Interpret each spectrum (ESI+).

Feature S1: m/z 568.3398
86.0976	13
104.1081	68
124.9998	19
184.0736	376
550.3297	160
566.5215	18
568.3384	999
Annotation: Fragments are those of a lysophosphatidylcholine. Mass fits LPC 22:6, C30H50NO7P, as [M+H]+. The chain is known only by its carbons and double bonds. Retention time: 1.3 min.
Annotated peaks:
m/z 104.1081 C5H14NO+
m/z 124.9998 C2H6O4P+
m/z 184.0736 C5H15NO4P+
m/z 550.3297 C30H49NO6P+ loss of H2O
m/z 568.3384 C30H51NO7P+ precursor

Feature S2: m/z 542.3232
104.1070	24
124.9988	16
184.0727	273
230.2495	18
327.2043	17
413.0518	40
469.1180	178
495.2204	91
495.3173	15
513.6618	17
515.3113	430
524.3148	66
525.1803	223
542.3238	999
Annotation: Level 3: LPC 20:5 | C28H48NO7P | [M+H]+. The chain is known only by its carbons and double bonds. Retention time: 1.0 min.
Annotated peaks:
m/z 104.1070 C5H14NO+
m/z 184.0727 C5H15NO4P+
m/z 230.2495 C14H32NO+
m/z 515.3113 C27H48O7P+ loss of HCN
m/z 524.3148 C28H47NO6P+ loss of H2O
m/z 542.3238 C28H49NO7P+ precursor

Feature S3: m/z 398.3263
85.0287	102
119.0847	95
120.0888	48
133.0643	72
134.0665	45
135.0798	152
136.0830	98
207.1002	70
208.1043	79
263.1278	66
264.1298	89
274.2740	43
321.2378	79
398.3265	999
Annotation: acylcarnitine; CAR 16:1; C23H43NO4; [M+H]+. Double-bond position and branching are not determined. Retention time: 1.1 min.
Annotated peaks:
m/z 85.0287 C4H5O2+
m/z 119.0847 C9H11+
m/z 133.0643 C9H9O+
m/z 135.0798 C9H11O+
m/z 207.1002 C12H15O3+
m/z 274.2740 C16H36NO2+
m/z 398.3265 C23H44NO4+ precursor

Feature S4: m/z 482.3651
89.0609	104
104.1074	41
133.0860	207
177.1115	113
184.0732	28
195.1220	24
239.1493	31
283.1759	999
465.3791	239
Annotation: Unknown. Retention time: 2.0 min.

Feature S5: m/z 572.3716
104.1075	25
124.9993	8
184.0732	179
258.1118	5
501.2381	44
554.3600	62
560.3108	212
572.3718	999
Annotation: Lipid: LPC 22:4 (C30H54NO7P, [M+H]+). Retention time: 1.8 min.
Annotated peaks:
m/z 104.1075 C5H14NO+
m/z 184.0732 C5H15NO4P+
m/z 554.3600 C30H53NO6P+ loss of H2O
m/z 572.3718 C30H55NO7P+ precursor

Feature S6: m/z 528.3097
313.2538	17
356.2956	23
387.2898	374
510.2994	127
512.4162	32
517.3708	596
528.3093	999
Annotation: Lipid: LPE 22:5 (C27H46NO7P, [M+H]+). Retention time: 1.7 min.
Annotated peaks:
m/z 387.2898 C25H39O3+
m/z 510.2994 C27H45NO6P+ loss of H2O
m/z 528.3093 C27H47NO7P+ precursor

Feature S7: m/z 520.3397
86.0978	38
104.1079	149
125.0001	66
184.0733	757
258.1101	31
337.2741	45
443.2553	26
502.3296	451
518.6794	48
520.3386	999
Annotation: lysophosphatidylcholine; LPC 18:2; C26H50NO7P; [M+H]+. The chain is known only by its carbons and double bonds. Retention time: 1.3 min.
Annotated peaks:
m/z 104.1079 C5H14NO+
m/z 125.0001 C2H6O4P+
m/z 184.0733 C5H15NO4P+
m/z 258.1101 C8H21NO6P+
m/z 337.2741 C21H37O3+
m/z 502.3296 C26H49NO6P+ loss of H2O
m/z 520.3386 C26H51NO7P+ precursor

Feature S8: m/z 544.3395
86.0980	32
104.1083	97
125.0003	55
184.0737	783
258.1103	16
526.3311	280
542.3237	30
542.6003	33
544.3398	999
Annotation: Level 3: LPC 20:4 | C28H50NO7P | [M+H]+. Retention time: 1.2 min.
Annotated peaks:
m/z 104.1083 C5H14NO+
m/z 125.0003 C2H6O4P+
m/z 184.0737 C5H15NO4P+
m/z 526.3311 C28H49NO6P+ loss of H2O
m/z 544.3398 C28H51NO7P+ precursor

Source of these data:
Organism: Mus musculus
Preparation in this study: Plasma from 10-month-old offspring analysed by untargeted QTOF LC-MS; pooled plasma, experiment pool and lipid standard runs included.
Material: plasma
Treatment: maternal Western diet plus BPA
Time: 10 months
Project: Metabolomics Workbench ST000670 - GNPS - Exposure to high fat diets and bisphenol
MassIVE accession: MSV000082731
